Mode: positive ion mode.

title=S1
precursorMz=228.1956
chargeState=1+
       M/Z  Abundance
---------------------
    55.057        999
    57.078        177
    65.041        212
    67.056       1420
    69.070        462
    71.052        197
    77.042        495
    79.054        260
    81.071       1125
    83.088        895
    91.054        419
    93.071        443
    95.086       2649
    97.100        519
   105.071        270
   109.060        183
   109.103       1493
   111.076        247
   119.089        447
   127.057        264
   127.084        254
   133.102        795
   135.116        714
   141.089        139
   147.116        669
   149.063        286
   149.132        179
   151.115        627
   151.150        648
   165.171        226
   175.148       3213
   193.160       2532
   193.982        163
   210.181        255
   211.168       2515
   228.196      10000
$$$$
Precursor ion composition C13H26NO2+; no structure assigned. Retention 0.5 min.
Assigned peaks: 69.070 C5H9+; 79.054 C6H7+; 91.054 C7H7+; 93.071 C7H9+; 95.086 C7H11+; 97.100 C7H13+; 105.071 C8H9+; 133.102 C10H13+; 135.116 C10H15+; 149.132 C11H17+; 175.148 C13H19+; 193.160 C13H21O+; 211.168 C13H23O2+; 228.196 C13H26NO2+ (precursor)

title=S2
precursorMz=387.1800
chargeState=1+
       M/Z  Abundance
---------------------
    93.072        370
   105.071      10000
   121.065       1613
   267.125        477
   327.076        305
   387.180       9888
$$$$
C22H27O6+; most likely C22H26O6 as [M+H]+. No structure assigned. Estimated probability 0.90. Retention 0.6 min.
Possible structures for C22H26O6 [M+H]+ (probability): Cc1ccc(C2OC3COC(c4ccc(C)cc4)OC3C(C(O)CO)O2)cc1 (0.51); Cc1ccc(C2OCC(C3OC(c4ccc(C)cc4)OC3C(O)CO)O2)cc1 (0.05); Cc1ccc(C2OCC(C(O)C(O)C3COC(c4ccc(C)cc4)O3)O2)cc1 (0.04); other (0.40)
Assigned peaks: 105.071 C8H9+; 121.065 C8H9O+; 387.180 C22H27O6+ (precursor)

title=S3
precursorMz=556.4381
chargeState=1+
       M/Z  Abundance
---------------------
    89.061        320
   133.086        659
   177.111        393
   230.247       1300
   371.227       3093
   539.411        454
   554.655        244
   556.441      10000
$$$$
The ion is C28H62NO9+. Class: Organooxygen compounds. Estimated probability 0.99. Retention 0.9 min.
Assigned peaks: 89.061 C4H9O2+; 133.086 C6H13O3+; 230.247 C14H32NO+; 371.227 C16H35O9+; 556.441 C28H62NO9+ (precursor)

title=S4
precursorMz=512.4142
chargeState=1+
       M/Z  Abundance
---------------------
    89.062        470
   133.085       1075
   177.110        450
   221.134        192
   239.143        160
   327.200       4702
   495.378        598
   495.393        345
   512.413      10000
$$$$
C26H58NO8+; most likely C26H54O8 as [M+NH4]+. No structure assigned. Class: Organooxygen compounds. Estimated probability 0.96. Retention 1.1 min.
Possible structures for C26H54O8 [M+NH4]+ (probability): Dodecylheptaglycol, CCCCCCCCCCCCOCCOCCOCCOCCOCCOCCOCCO (0.14); CCCCCCCCCCC(C)OCCOCCOCCOCCOCCOCCOCCO (in silico) (0.07); CCCCCCCC(CCCC)OCCOCCOCCOCCOCCOCCOCCO (0.06); other (0.73)
Assigned peaks: 133.085 C6H13O3+; 327.200 C14H31O8+; 495.393 C26H55O8+; 512.413 C26H58NO8+ (precursor)

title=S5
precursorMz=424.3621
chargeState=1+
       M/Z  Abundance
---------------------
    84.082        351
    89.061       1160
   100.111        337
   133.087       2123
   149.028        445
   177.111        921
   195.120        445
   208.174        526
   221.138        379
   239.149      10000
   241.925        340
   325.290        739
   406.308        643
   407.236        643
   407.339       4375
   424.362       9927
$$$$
[M+NH4]+ of C22H46O6: Laureth-5, CCCCCCCCCCCCOCCOCCOCCOCCOCCO, or an isomer much like it. Class: Organooxygen compounds. Estimated probability 0.92. Retention 1.3 min.
Possible structures for C22H46O6 [M+NH4]+ (probability): Laureth-5, CCCCCCCCCCCCOCCOCCOCCOCCOCCO (0.38); CCCCCCCCCCC(C)OCCOCCOCCOCCOCCO (0.04); other (0.58)
Assigned peaks: 239.149 C10H23O6+; 407.339 C22H47O6+; 424.362 C22H50NO6+ (precursor)

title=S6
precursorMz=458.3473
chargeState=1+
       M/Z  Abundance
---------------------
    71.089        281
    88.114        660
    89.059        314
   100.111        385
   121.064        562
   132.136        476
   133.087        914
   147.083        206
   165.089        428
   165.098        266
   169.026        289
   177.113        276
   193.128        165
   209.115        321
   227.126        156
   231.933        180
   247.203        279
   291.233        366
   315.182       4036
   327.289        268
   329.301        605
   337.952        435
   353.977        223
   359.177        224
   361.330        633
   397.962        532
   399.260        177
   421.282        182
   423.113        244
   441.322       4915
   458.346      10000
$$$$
C25H48NO6+; most likely C25H44O6 as [M+NH4]+. No structure assigned. Class: Benzene and substituted derivatives. Estimated probability 0.95. Retention 1.5 min.
Possible structures for C25H44O6 [M+NH4]+ (probability): CCCCCCC(C)(C)c1ccc(OCCOCCOCCOCCOCCO)cc1 (0.50); CCCCCCCCCc1ccc(OCCOCCOCCOCCOCCO)cc1 (0.06); CCC(C)CCC(CC)c1ccc(OCCOCCOCCOCCOCCO)cc1 (0.04); CCCCCC(C)(CC)c1ccc(OCCOCCOCCOCCOCCO)cc1 (0.04); other (0.36)
Assigned peaks: 121.064 C8H9O+; 315.182 C16H27O6+; 327.289 C20H39O3+; 361.330 C21H45O4+; 441.322 C25H45O6+; 458.346 C25H48NO6+ (precursor)

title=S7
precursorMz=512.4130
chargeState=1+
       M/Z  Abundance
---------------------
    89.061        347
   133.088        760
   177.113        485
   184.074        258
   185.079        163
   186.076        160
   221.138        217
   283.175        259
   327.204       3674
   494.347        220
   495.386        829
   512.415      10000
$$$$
The ion is C26H58NO8+. Class: Organooxygen compounds. Estimated probability 0.99. Retention 2.3 min.
Assigned peaks: 89.061 C4H9O2+; 177.113 C8H17O4+; 186.076 C8H12NO4+; 221.138 C10H21O5+; 283.175 C12H27O7+; 327.204 C14H31O8+; 512.415 C26H58NO8+ (precursor)

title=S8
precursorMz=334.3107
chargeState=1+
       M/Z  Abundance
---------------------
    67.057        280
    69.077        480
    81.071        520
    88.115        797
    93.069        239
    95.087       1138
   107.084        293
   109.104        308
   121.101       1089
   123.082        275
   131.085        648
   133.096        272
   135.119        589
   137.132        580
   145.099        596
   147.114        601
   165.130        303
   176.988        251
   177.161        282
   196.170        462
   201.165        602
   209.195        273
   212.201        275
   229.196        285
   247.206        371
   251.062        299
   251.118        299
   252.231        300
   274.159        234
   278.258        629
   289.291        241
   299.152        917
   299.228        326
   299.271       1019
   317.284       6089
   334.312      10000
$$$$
The ion is C22H40NO+. Estimated probability 0.93. Retention 3.2 min.
Assigned peaks: 81.071 C6H9+; 121.101 C9H13+; 131.085 C10H11+; 137.132 C10H17+; 196.170 C12H22NO+; 212.201 C13H26NO+; 247.206 C17H27O+; 317.284 C22H37O+; 334.312 C22H40NO+ (precursor)

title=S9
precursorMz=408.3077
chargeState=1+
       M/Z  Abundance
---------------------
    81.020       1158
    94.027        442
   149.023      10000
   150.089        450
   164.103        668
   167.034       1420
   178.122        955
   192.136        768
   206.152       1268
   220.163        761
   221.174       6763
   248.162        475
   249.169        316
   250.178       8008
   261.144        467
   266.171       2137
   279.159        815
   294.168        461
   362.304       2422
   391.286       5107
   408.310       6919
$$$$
The ion is C24H42NO4+. Class: Benzene and substituted derivatives. Estimated probability 0.99. Retention 3.3 min.
Assigned peaks: 149.023 C8H5O3+; 167.034 C8H7O4+; 221.174 C11H25O4+; 279.159 C16H23O4+; 294.168 C16H24NO4+; 362.304 C23H40NO2+; 391.286 C24H39O4+; 408.310 C24H42NO4+ (precursor)

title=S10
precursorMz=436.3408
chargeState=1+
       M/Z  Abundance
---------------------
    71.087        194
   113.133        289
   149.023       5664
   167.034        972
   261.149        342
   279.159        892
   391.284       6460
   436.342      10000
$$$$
C26H46NO4+; most likely C26H42O4 as [M+NH4]+. No structure assigned. Class: Benzene and substituted derivatives. Estimated probability 0.94. Retention 3.6 min.
Assigned peaks: 113.133 C8H17+; 149.023 C8H5O3+; 167.034 C8H7O4+; 279.159 C16H23O4+; 391.284 C24H39O4+; 436.342 C26H46NO4+ (precursor)

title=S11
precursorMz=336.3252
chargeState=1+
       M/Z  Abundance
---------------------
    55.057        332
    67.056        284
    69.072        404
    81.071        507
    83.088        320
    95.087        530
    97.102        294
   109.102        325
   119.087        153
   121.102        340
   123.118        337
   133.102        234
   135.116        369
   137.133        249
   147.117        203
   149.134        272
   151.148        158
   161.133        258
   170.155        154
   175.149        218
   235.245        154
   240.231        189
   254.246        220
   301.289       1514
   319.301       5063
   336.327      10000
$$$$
The ion is C22H42NO+. Estimated probability 0.99. Retention 3.8 min.
Assigned peaks: 95.087 C7H11+; 97.102 C7H13+; 109.102 C8H13+; 121.102 C9H13+; 123.118 C9H15+; 133.102 C10H13+; 135.116 C10H15+; 137.133 C10H17+; 147.117 C11H15+; 161.133 C12H17+; 175.149 C13H19+; 301.289 C22H37+; 319.301 C22H39O+; 336.327 C22H42NO+ (precursor)

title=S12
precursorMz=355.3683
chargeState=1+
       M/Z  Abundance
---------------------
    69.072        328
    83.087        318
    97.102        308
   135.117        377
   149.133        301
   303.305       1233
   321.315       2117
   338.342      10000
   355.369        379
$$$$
Ion formula probably C22H47N2O+. Estimated probability 0.81. Retention 4.5 min.
Assigned peaks: 338.342 C22H44NO+; 355.369 C22H47N2O+ (precursor)

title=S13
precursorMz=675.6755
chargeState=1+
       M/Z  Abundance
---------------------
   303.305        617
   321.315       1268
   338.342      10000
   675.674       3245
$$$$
The ion is C44H87N2O2+. Class: Fatty Acyls. Estimated probability 0.98. Retention 4.5 min.
Assigned peaks: 303.305 C22H39+; 321.315 C22H41O+; 338.342 C22H44NO+; 675.674 C44H87N2O2+ (precursor)

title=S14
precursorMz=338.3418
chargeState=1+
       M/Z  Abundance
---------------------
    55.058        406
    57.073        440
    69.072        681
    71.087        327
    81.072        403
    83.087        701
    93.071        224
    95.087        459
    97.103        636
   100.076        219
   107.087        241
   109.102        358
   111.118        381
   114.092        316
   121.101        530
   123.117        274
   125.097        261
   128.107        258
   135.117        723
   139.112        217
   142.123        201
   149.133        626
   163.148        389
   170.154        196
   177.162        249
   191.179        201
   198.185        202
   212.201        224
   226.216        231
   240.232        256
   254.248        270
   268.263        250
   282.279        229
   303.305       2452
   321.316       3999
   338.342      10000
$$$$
The ion is C22H44NO+. Class: Fatty Acyls. Estimated probability 1.00. Possibly an in-source product of S12. Retention 4.5 min.
Assigned peaks: 95.087 C7H11+; 100.076 C5H10NO+; 107.087 C8H11+; 109.102 C8H13+; 111.118 C8H15+; 114.092 C6H12NO+; 121.101 C9H13+; 123.117 C9H15+; 125.097 C8H13O+; 128.107 C7H14NO+; 135.117 C10H15+; 139.112 C9H15O+; 142.123 C8H16NO+; 149.133 C11H17+; 163.148 C12H19+; 170.154 C10H20NO+; 198.185 C12H24NO+; 212.201 C13H26NO+; 226.216 C14H28NO+; 240.232 C15H30NO+; 254.248 C16H32NO+; 268.263 C17H34NO+; 282.279 C18H36NO+; 303.305 C22H39+; 321.316 C22H41O+; 338.342 C22H44NO+ (precursor)

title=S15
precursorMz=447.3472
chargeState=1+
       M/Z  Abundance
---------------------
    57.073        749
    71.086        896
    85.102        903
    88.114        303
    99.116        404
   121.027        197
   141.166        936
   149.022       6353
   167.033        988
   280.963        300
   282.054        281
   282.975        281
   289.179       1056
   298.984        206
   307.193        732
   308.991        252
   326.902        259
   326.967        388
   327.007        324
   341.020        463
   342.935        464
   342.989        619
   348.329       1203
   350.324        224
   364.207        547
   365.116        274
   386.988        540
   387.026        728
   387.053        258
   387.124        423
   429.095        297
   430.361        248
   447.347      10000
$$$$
C28H47O4+; most likely C28H46O4 as [M+H]+. No structure assigned. Class: Benzene and substituted derivatives. Estimated probability 0.90. Retention 5.4 min.
Assigned peaks: 71.086 C5H11+; 85.102 C6H13+; 149.022 C8H5O3+; 167.033 C8H7O4+; 289.179 C18H25O3+; 307.193 C18H27O4+; 447.347 C28H47O4+ (precursor)

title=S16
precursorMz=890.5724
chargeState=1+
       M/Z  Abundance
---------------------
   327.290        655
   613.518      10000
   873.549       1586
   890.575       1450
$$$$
C46H85NO13P+; most likely C46H81O13P as [M+NH4]+. No structure assigned. Class: Glycerophospholipids. Estimated probability 0.99. Retention 5.5 min.
Assigned peaks: 327.290 C20H39O3+; 613.518 C40H69O4+; 873.549 C46H82O13P+; 890.575 C46H85NO13P+ (precursor)

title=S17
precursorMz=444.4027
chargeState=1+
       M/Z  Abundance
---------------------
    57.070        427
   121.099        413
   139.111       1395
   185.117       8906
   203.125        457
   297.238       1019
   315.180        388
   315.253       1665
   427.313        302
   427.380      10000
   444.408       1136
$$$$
C26H54NO4+; most likely C26H50O4 as [M+NH4]+. No structure assigned. Class: Fatty Acyls. Estimated probability 1.00. Retention 5.5 min.
Possible structures for C26H50O4 [M+NH4]+ (probability): Dioctyl sebacate, CCCCCCCCOC(=O)CCCCCCCCC(=O)OCCCCCCCC (0.30); bis (2ethylhexyl) sebacate, CCCCC(CC)COC(=O)CCCCCCCCC(=O)OCC(CC)CCCC (0.09); bis(6-methylheptyl) decanedioate, CC(C)CCCCCOC(=O)CCCCCCCCC(=O)OCCCCCC(C)C (0.07); other (0.54)
Assigned peaks: 57.070 C4H9+; 185.117 C10H17O3+; 315.253 C18H35O4+; 427.380 C26H51O4+; 444.408 C26H54NO4+ (precursor)

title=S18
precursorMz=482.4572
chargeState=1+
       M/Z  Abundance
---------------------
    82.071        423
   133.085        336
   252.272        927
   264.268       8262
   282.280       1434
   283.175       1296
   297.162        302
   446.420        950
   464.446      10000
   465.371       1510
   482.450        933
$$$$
ceramide; Cer 18:1;O2/12:0; C30H59NO3; [M+H]+. Retention 5.5 min.
Assigned peaks: 264.268 C18H34N+; 282.280 C18H36NO+; 464.446 C30H58NO2+

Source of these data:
Source: Rattus norvegicus
Sample metadata: method: RP LC-QTOF; material: lipid standards
Project: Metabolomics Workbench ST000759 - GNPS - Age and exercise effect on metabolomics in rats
